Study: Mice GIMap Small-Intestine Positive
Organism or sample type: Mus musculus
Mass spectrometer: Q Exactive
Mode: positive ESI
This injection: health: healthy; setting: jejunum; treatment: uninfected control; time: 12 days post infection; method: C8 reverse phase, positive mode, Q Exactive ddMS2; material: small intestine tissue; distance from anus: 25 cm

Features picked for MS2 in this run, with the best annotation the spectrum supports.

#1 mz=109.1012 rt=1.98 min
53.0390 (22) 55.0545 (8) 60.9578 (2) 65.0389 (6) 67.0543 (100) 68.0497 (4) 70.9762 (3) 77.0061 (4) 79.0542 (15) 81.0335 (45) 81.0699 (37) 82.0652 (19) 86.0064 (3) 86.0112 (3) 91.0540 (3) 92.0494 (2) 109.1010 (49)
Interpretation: Composition C8H13+; not identified further. (p = 1.00).
Fragment ions: m/z 109.1010 C8H13+ precursor | m/z 81.0699 C6H9+ | m/z 79.0542 C6H7+ | m/z 67.0543 C5H7+ | m/z 65.0389 C5H5+ | m/z 55.0545 C4H7+ | m/z 53.0390 C4H5+

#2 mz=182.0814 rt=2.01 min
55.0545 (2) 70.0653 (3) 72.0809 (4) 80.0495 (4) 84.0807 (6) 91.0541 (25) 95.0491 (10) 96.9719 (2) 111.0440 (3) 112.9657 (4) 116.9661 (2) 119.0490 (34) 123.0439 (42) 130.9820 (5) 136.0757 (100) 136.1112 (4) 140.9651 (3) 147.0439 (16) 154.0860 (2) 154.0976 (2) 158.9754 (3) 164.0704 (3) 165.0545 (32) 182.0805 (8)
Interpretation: Composition C9H12NO3+; not identified further. Class: Carboxylic acids and derivatives. (p = 1.00).
Fragment ions: m/z 182.0805 C9H12NO3+ precursor | m/z 165.0545 C9H9O3+ | m/z 147.0439 C9H7O2+ | m/z 136.0757 C8H10NO+ | m/z 123.0439 C7H7O2+ | m/z 119.0490 C8H7O+ | m/z 95.0491 C6H7O+ | m/z 91.0541 C7H7+ | m/z 84.0807 C5H10N+

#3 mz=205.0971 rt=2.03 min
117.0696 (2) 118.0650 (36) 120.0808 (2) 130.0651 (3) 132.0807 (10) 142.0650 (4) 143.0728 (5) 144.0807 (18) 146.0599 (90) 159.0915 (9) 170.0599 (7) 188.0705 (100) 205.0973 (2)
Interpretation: Putatively Tryptophan (C11H12N2O2, [M+H]+): NC(Cc1c[nH]c2ccccc12)C(=O)O Stereochemistry is not determined. Class: Organoheterocyclic compounds / Indoles and derivatives.
Fragment ions: m/z 205.0973 C11H13N2O2+ precursor | m/z 188.0705 C11H10NO2+ | m/z 170.0599 C11H8NO+ | m/z 159.0915 C10H11N2+ tryptophan immonium | m/z 146.0599 C9H8NO+ | m/z 144.0807 C10H10N+ | m/z 142.0650 C10H8N+ | m/z 132.0807 C9H10N+ (piece *Cc1c[nH]c2ccccc12) | m/z 130.0651 C9H8N+ indolylmethyl (quinolinium) | m/z 118.0650 C8H8N+ (piece *c1c[nH]c2ccccc12) | m/z 117.0696 C9H9+

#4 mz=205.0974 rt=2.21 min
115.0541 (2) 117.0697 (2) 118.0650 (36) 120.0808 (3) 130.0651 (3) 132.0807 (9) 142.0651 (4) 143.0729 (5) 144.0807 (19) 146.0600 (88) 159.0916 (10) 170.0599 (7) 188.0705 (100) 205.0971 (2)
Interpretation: [M+H]+ of Tryptophan (C11H12N2O2); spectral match. NC(Cc1c[nH]c2ccccc12)C(=O)O Regioisomers cannot be ruled out by MS2. Compound class: Organoheterocyclic compounds / Indoles and derivatives.
Fragment ions: m/z 205.0971 C11H13N2O2+ precursor | m/z 188.0705 C11H10NO2+ | m/z 170.0599 C11H8NO+ | m/z 159.0916 C10H11N2+ tryptophan immonium | m/z 146.0600 C9H8NO+ | m/z 144.0807 C10H10N+ | m/z 142.0651 C10H8N+ | m/z 132.0807 C9H10N+ (piece *Cc1c[nH]c2ccccc12) | m/z 130.0651 C9H8N+ indolylmethyl (quinolinium) | m/z 118.0650 C8H8N+ (piece *c1c[nH]c2ccccc12) | m/z 117.0697 C9H9+ | m/z 115.0541 C9H7+

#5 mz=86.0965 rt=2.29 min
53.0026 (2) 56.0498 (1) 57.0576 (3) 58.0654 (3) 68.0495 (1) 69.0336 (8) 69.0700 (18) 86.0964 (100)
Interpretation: Composition C5H12N+; not identified further. Possibly formed in the source. (p = 1.00).
Fragment ions: m/z 86.0964 C5H12N+ precursor | m/z 69.0700 C5H9+ | m/z 58.0654 C3H8N+ | m/z 56.0498 C3H6N+

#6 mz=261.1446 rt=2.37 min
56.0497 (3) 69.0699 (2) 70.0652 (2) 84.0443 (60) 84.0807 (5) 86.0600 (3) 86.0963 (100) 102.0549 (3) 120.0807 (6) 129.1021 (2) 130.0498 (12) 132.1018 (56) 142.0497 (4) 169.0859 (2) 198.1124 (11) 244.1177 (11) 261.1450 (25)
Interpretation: Level 2: gamma-Glutamylleucine | C11H20N2O5 | [M+H]+ | CC(C)CC(N=C(O)CCC(N)C(=O)O)C(=O)O Stereochemistry is not determined. (Organic acids and derivatives > Carboxylic acids and derivatives).
Fragment ions: m/z 261.1450 C11H21N2O5+ precursor | m/z 244.1177 C11H18NO5+ | m/z 198.1124 C10H16NO3+ | m/z 169.0859 C9H13O3+ | m/z 142.0497 C6H8NO3+ | m/z 132.1018 C6H14NO2+ | m/z 130.0498 C5H8NO3+ | m/z 102.0549 C4H8NO2+ | m/z 86.0963 C5H12N+ | m/z 86.0600 C4H8NO+ | m/z 84.0443 C4H6NO+ | m/z 56.0497 C3H6N+

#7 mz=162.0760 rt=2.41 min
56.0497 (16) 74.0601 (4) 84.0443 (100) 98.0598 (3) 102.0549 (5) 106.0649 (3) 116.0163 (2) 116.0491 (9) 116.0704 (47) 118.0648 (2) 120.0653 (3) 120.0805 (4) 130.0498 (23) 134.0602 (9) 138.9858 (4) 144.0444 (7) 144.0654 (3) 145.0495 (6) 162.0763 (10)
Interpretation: Level 2: Glutamic acid gamma methyl ester | C6H11NO4 | [M+H]+ | COC(=O)CCC(N)C(=O)O Stereochemistry is not determined.
Fragment ions: m/z 162.0763 C6H12NO4+ precursor | m/z 145.0495 C6H9O4+ | m/z 144.0654 C6H10NO3+ | m/z 130.0498 C5H8NO3+ | m/z 116.0704 C5H10NO2+ | m/z 102.0549 C4H8NO2+ (piece *CCC(N)C(=O)O) | m/z 98.0598 C5H8NO+ | m/z 84.0443 C4H6NO+ | m/z 56.0497 C3H6N+

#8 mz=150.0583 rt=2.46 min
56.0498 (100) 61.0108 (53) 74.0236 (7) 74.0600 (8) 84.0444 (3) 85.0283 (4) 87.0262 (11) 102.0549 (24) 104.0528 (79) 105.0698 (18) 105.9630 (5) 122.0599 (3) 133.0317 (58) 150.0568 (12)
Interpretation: Methionine, C5H11NO2S, [M+H]+, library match (level 2). SMILES CSCCC(N)C(=O)O Isomers are not excluded. (Organic acids and derivatives / Carboxylic acids and derivatives).
Fragment ions: m/z 150.0568 C5H12NO2S+ precursor | m/z 133.0317 C5H9O2S+ | m/z 104.0528 C4H10NS+ | m/z 102.0549 C4H8NO2+ | m/z 87.0262 C4H7S+ | m/z 85.0283 C4H5O2+ | m/z 84.0444 C4H6NO+ | m/z 74.0600 C3H8NO+ | m/z 74.0236 C2H4NO2+ | m/z 61.0108 C2H5S+ | m/z 56.0498 C3H6N+

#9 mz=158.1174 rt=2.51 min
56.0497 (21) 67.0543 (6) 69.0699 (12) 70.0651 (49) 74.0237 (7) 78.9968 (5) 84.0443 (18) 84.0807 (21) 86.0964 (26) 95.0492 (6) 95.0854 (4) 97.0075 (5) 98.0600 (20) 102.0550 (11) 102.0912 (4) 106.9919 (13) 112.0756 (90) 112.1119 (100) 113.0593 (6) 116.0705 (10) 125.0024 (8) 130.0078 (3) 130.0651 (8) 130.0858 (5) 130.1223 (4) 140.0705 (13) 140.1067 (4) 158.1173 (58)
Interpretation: Composition C8H16NO2+; not identified further. (p = 1.00).
Fragment ions: m/z 158.1173 C8H16NO2+ precursor | m/z 130.0858 C6H12NO2+ | m/z 116.0705 C5H10NO2+ | m/z 113.0593 C6H9O2+ | m/z 112.1119 C7H14N+ | m/z 112.0756 C6H10NO+ | m/z 102.0550 C4H8NO2+ | m/z 98.0600 C5H8NO+ | m/z 95.0492 C6H7O+ | m/z 86.0964 C5H12N+ | m/z 84.0807 C5H10N+ | m/z 84.0443 C4H6NO+ | m/z 74.0237 C2H4NO2+ | m/z 70.0651 C4H8N+ | m/z 69.0699 C5H9+ | m/z 67.0543 C5H7+ | m/z 56.0497 C3H6N+

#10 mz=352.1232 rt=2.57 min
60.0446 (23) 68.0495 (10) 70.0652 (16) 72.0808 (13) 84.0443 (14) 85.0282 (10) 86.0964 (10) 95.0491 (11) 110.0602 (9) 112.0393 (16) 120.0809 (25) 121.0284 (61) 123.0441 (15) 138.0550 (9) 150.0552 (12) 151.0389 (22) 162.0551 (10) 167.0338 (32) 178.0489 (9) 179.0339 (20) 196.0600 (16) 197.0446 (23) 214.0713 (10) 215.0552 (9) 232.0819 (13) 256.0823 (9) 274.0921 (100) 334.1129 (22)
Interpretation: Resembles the [M+H]+ spectrum of Aceneuramic acid (CC(=O)NC(C(O)CC(=O)C(=O)O)C(O)C(O)C(O)CO, m/z 310.1133); the precursor differs by +C2H2O. 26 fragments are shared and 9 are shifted. Likely C13H21NO10, observed as [M+H]+. Reads as an acetyl group added. The link is tentative.
Fragment ions: m/z 334.1129 C13H20NO9+ | m/z 274.0921 C11H16NO7+ | m/z 256.0823 C11H14NO6+ | m/z 232.0819 C9H14NO6+ | m/z 215.0552 C9H11O6+ | m/z 214.0713 C9H12NO5+ | m/z 179.0339 C9H7O4+ | m/z 178.0489 C9H8NO3+ | m/z 167.0338 C8H7O4+ | m/z 162.0551 C9H8NO2+ | m/z 151.0389 C8H7O3+ | m/z 150.0552 C8H8NO2+ | m/z 138.0550 C7H8NO2+ | m/z 123.0441 C7H7O2+ | m/z 121.0284 C7H5O2+ | m/z 112.0393 C5H6NO2+ | m/z 110.0602 C6H8NO+ | m/z 95.0491 C6H7O+ | m/z 85.0282 C4H5O2+ | m/z 84.0443 C4H6NO+ | m/z 68.0495 C4H6N+ | m/z 60.0446 C2H6NO+

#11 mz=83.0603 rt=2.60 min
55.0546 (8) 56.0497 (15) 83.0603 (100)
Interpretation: Ion C4H7N2+, likely [M+H]+ of C4H6N2; structure open. (p = 0.93).
Candidates for C4H6N2 [M+H]+, with the chance of each: 0.31 Fomepizole, Cc1cn[nH]c1 | 0.05 4-methylimidazole, Cc1cnc[nH]1 | 0.04 N-methylpyrazole, Cn1cccn1 | 0.03 5-methyl-1H-pyrazole, Cc1ccn[nH]1 | 0.03 1-Methylimidazole, Cn1ccnc1 | 0.54 none of these
Fragment ions: m/z 83.0603 C4H7N2+ precursor | m/z 56.0497 C3H6N+

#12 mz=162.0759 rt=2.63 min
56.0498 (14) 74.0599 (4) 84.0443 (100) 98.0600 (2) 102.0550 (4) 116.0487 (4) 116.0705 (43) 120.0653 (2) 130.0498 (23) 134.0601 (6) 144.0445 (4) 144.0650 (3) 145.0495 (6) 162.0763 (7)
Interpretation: Neutral formula C6H11NO4 ([M+H]+); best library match Glutamic acid gamma methyl ester, SMILES COC(=O)CCC(N)C(=O)O. A positional isomer or stereoisomer could give the same spectrum.
Fragment ions: m/z 162.0763 C6H12NO4+ precursor | m/z 145.0495 C6H9O4+ | m/z 144.0650 C6H10NO3+ | m/z 130.0498 C5H8NO3+ | m/z 116.0705 C5H10NO2+ | m/z 102.0550 C4H8NO2+ (piece *CCC(N)C(=O)O) | m/z 98.0600 C5H8NO+ | m/z 84.0443 C4H6NO+ | m/z 56.0498 C3H6N+

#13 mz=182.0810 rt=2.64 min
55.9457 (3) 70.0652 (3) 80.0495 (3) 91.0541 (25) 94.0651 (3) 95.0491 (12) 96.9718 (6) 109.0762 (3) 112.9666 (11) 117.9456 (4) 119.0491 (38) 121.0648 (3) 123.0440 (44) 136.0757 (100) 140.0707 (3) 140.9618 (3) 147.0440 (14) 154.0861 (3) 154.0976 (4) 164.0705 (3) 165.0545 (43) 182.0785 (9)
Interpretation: Composition C9H12NO3+; not identified further. Class: Carboxylic acids and derivatives. (p = 1.00).
Fragment ions: m/z 165.0545 C9H9O3+ | m/z 147.0440 C9H7O2+ | m/z 136.0757 C8H10NO+ | m/z 123.0440 C7H7O2+ | m/z 119.0491 C8H7O+ | m/z 95.0491 C6H7O+ | m/z 91.0541 C7H7+

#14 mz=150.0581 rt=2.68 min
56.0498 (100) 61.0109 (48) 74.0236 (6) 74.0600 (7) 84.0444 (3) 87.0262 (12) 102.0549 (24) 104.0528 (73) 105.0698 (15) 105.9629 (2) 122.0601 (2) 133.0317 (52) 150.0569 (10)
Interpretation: Putatively Methionine (C5H11NO2S, [M+H]+): CSCCC(N)C(=O)O. Belongs to Carboxylic acids and derivatives.
Fragment ions: m/z 150.0569 C5H12NO2S+ precursor | m/z 133.0317 C5H9O2S+ | m/z 104.0528 C4H10NS+ | m/z 102.0549 C4H8NO2+ | m/z 87.0262 C4H7S+ | m/z 84.0444 C4H6NO+ | m/z 74.0600 C3H8NO+ | m/z 74.0236 C2H4NO2+ | m/z 61.0109 C2H5S+ | m/z 56.0498 C3H6N+

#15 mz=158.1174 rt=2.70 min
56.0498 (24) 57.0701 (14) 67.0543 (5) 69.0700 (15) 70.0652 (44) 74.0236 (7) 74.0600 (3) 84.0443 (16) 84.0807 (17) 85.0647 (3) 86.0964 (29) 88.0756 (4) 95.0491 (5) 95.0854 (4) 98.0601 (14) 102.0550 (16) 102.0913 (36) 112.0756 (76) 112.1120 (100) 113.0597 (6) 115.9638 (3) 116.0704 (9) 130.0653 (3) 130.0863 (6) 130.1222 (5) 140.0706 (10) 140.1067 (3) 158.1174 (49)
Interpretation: Composition C8H16NO2+; not identified further. (p = 1.00).
Fragment ions: m/z 158.1174 C8H16NO2+ precursor | m/z 130.1222 C7H16NO+ | m/z 130.0863 C6H12NO2+ | m/z 116.0704 C5H10NO2+ | m/z 113.0597 C6H9O2+ | m/z 112.1120 C7H14N+ | m/z 112.0756 C6H10NO+ | m/z 102.0913 C5H12NO+ | m/z 102.0550 C4H8NO2+ | m/z 98.0601 C5H8NO+ | m/z 95.0491 C6H7O+ | m/z 86.0964 C5H12N+ | m/z 84.0807 C5H10N+ | m/z 84.0443 C4H6NO+ | m/z 74.0236 C2H4NO2+ | m/z 70.0652 C4H8N+ | m/z 69.0700 C5H9+ | m/z 67.0543 C5H7+ | m/z 57.0701 C4H9+ | m/z 56.0498 C3H6N+

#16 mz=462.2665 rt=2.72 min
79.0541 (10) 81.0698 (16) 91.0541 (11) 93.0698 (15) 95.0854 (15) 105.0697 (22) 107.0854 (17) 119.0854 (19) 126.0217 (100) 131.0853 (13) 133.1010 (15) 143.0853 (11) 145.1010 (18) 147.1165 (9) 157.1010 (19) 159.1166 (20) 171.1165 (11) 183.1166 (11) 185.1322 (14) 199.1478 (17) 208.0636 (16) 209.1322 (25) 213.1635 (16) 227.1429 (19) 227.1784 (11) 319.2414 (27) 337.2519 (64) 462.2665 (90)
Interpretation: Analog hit: Taurocholic acid | CC(CCC(=O)NCCS(=O)(=O)O)C1CCC2C3C(O)CC4CC(O)CCC4(C)C3CC(O)C12C | [M+H-2H2O]+ | delta -18.0106 | -H2O. 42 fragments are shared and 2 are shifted. Ion formula C26H40NO4S+.
Fragment ions: m/z 462.2665 C26H40NO4S+ precursor | m/z 337.2519 C24H33O+ | m/z 319.2414 C24H31+ | m/z 227.1784 C17H23+ | m/z 213.1635 C16H21+ | m/z 209.1322 C16H17+ | m/z 208.0636 C7H14NO4S+ | m/z 199.1478 C15H19+ | m/z 185.1322 C14H17+ | m/z 183.1166 C14H15+ | m/z 171.1165 C13H15+ | m/z 159.1166 C12H15+ | m/z 157.1010 C12H13+ | m/z 147.1165 C11H15+ | m/z 145.1010 C11H13+ | m/z 143.0853 C11H11+ | m/z 133.1010 C10H13+ | m/z 131.0853 C10H11+ | m/z 126.0217 C2H8NO3S+ | m/z 119.0854 C9H11+ | m/z 107.0854 C8H11+ | m/z 105.0697 C8H9+ | m/z 95.0854 C7H11+ | m/z 93.0698 C7H9+ | m/z 91.0541 C7H7+ | m/z 81.0698 C6H9+ | m/z 79.0541 C6H7+

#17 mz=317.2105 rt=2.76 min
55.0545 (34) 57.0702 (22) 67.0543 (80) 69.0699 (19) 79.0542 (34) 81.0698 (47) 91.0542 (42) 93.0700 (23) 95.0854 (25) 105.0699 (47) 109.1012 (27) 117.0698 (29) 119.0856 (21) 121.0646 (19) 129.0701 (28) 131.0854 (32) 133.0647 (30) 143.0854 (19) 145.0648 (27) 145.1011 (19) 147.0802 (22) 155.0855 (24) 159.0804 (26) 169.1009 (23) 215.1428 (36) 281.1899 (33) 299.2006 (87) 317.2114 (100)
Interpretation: Neutral formula C20H30O4 ([M+H-H2O]+); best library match prostaglandin J2, SMILES CCCCCC(O)C=CC1=C(C=CCCCCC(=O)O)CCC1=O.
Fragment ions: m/z 317.2114 C20H29O3+ precursor | m/z 299.2006 C20H27O2+ | m/z 281.1899 C20H25O+ | m/z 215.1428 C15H19O+ | m/z 169.1009 C13H13+ | m/z 159.0804 C11H11O+ | m/z 155.0855 C12H11+ | m/z 147.0802 C10H11O+ | m/z 145.1011 C11H13+ | m/z 145.0648 C10H9O+ | m/z 143.0854 C11H11+ | m/z 133.0647 C9H9O+ | m/z 131.0854 C10H11+ | m/z 129.0701 C10H9+ | m/z 121.0646 C8H9O+ | m/z 119.0856 C9H11+ | m/z 117.0698 C9H9+ | m/z 109.1012 C8H13+ | m/z 105.0699 C8H9+ | m/z 95.0854 C7H11+ | m/z 93.0700 C7H9+ | m/z 91.0542 C7H7+ | m/z 81.0698 C6H9+ | m/z 79.0542 C6H7+ | m/z 69.0699 C5H9+ | m/z 67.0543 C5H7+ | m/z 55.0545 C4H7+

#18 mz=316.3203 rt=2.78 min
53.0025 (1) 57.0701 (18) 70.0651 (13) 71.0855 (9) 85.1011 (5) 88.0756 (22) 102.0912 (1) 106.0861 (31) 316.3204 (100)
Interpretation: Composition C19H42NO2+; not identified further. (p = 1.00).
Fragment ions: m/z 316.3204 C19H42NO2+ precursor | m/z 85.1011 C6H13+ | m/z 71.0855 C5H11+ | m/z 57.0701 C4H9+

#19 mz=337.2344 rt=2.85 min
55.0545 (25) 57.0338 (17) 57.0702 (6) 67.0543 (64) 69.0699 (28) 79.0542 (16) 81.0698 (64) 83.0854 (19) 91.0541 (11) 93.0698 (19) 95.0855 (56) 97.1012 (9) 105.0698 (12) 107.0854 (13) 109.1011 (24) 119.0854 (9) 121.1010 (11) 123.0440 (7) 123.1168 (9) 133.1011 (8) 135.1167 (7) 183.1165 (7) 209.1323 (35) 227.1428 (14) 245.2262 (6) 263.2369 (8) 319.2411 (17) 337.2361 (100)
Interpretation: Composition C18H34NaO4+; not identified further. Another ion of the same compound would help confirm this. (p = 0.94).
Fragment ions: m/z 337.2361 C18H34NaO4+ precursor | m/z 263.2369 C18H31O+ | m/z 245.2262 C18H29+ | m/z 135.1167 C10H15+ | m/z 133.1011 C10H13+ | m/z 123.1168 C9H15+ | m/z 123.0440 C7H7O2+ | m/z 121.1010 C9H13+ | m/z 119.0854 C9H11+ | m/z 109.1011 C8H13+ | m/z 107.0854 C8H11+ | m/z 105.0698 C8H9+ | m/z 97.1012 C7H13+ | m/z 95.0855 C7H11+ | m/z 93.0698 C7H9+ | m/z 91.0541 C7H7+ | m/z 83.0854 C6H11+ | m/z 81.0698 C6H9+ | m/z 79.0542 C6H7+ | m/z 69.0699 C5H9+ | m/z 67.0543 C5H7+ | m/z 57.0702 C4H9+ | m/z 57.0338 C3H5O+ | m/z 55.0545 C4H7+

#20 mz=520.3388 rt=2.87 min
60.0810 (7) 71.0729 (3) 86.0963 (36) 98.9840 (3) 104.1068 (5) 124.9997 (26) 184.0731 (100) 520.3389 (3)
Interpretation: [M+H]+ of LPC 18:2, C26H50NO7P (rule-based lipid annotation).
Fragment ions: m/z 520.3389 C26H51NO7P+ precursor | m/z 184.0731 C5H15NO4P+ | m/z 124.9997 C2H6O4P+ | m/z 104.1068 C5H14NO+ | m/z 86.0963 C5H12N+ | m/z 60.0810 C3H10N+

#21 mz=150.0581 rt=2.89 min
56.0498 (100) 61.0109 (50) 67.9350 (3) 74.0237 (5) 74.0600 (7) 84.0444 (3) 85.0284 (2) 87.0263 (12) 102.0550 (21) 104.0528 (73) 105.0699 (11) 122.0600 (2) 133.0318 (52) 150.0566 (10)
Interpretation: Neutral formula C5H11NO2S ([M+H]+); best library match Methionine, SMILES CSCCC(N)C(=O)O. No standard was run, so an isomer is possible. Belongs to Organic acids and derivatives / Carboxylic acids and derivatives.
Fragment ions: m/z 150.0566 C5H12NO2S+ precursor | m/z 133.0318 C5H9O2S+ | m/z 104.0528 C4H10NS+ | m/z 102.0550 C4H8NO2+ | m/z 87.0263 C4H7S+ | m/z 85.0284 C4H5O2+ | m/z 84.0444 C4H6NO+ | m/z 74.0600 C3H8NO+ | m/z 74.0237 C2H4NO2+ | m/z 61.0109 C2H5S+ | m/z 56.0498 C3H6N+

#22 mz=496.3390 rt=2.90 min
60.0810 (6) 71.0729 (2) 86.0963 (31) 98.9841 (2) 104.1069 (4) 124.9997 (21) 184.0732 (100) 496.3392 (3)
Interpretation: Level 3: LPC 16:0 | C24H50NO7P | [M+H]+.
Fragment ions: m/z 496.3392 C24H51NO7P+ precursor | m/z 184.0732 C5H15NO4P+ | m/z 124.9997 C2H6O4P+ | m/z 104.1069 C5H14NO+ | m/z 86.0963 C5H12N+ | m/z 60.0810 C3H10N+
